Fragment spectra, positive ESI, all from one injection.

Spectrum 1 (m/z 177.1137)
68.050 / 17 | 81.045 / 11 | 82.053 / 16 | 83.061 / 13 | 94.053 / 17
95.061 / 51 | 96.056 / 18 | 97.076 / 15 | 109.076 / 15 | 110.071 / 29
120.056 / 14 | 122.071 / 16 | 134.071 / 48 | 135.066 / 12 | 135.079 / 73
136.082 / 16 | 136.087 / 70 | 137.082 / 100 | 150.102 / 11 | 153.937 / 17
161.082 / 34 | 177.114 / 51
Composition C9H13N4+; not identified further. Retention time: 491 s.
Peaks: 68.050 C4H6N+; 81.045 C4H5N2+; 83.061 C4H7N2+; 94.053 C5H6N2+•; 95.061 C5H7N2+; 96.056 C4H6N3+; 97.076 C5H9N2+; 109.076 C6H9N2+; 110.071 C5H8N3+; 120.056 C6H6N3+; 122.071 C6H8N3+; 134.071 C7H8N3+; 135.066 C6H7N4+; 135.079 C7H9N3+•; 136.087 C7H10N3+; 137.082 C6H9N4+; 150.102 C8H12N3+; 161.082 C8H9N4+; 177.114 precursor

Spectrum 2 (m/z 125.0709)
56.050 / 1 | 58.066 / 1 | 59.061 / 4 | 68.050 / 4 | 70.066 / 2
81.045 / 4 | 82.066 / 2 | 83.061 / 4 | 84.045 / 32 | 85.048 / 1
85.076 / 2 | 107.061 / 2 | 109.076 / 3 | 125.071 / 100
Composition C6H9N2O+; not identified further. Retention time: 493 s.
Peaks: 59.061 C2H7N2+; 68.050 C4H6N+; 70.066 C4H8N+; 81.045 C4H5N2+; 82.066 C5H8N+; 83.061 C4H7N2+; 84.045 C4H6NO+; 107.061 C6H7N2+; 125.071 precursor

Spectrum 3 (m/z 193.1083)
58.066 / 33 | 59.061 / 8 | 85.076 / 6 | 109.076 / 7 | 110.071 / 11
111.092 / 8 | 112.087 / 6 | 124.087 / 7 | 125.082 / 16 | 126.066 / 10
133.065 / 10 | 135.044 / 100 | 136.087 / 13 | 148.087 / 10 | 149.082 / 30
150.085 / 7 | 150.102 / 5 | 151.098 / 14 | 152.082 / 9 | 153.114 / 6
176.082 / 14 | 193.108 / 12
Composition C9H13N4O+; not identified further. Another ion of the same compound would help confirm this. Retention time: 496 s.
Peaks: 58.066 C3H8N+; 59.061 C2H7N2+; 85.076 C4H9N2+; 109.076 C6H9N2+; 110.071 C5H8N3+; 111.092 C6H11N2+; 112.087 C5H10N3+; 124.087 C6H10N3+; 125.082 C5H9N4+; 126.066 C5H8N3O+; 135.044 C6H5N3O+•; 136.087 C7H10N3+; 148.087 C8H10N3+; 149.082 C7H9N4+; 150.102 C8H12N3+; 151.098 C7H11N4+; 152.082 C7H10N3O+; 176.082 C9H10N3O+; 193.108 precursor

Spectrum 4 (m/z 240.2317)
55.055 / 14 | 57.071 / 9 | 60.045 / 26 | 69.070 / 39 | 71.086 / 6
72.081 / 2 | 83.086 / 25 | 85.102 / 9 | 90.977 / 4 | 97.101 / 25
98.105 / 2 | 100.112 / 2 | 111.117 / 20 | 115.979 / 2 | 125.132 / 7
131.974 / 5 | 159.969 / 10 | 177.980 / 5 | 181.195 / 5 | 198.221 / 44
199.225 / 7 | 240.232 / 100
Composition C15H30NO+; not identified further. Retention time: 500 s.
Peaks: 55.055 C4H7+; 57.071 C4H9+; 60.045 C2H6NO+; 69.070 C5H9+; 71.086 C5H11+; 72.081 C4H10N+; 83.086 C6H11+; 85.102 C6H13+; 97.101 C7H13+; 100.112 C6H14N+; 111.117 C8H15+; 125.132 C9H17+; 181.195 C13H25+; 198.221 C13H28N+; 240.232 precursor

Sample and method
Mass spectrometer: Q Exactive
Run type: blank
Dataset: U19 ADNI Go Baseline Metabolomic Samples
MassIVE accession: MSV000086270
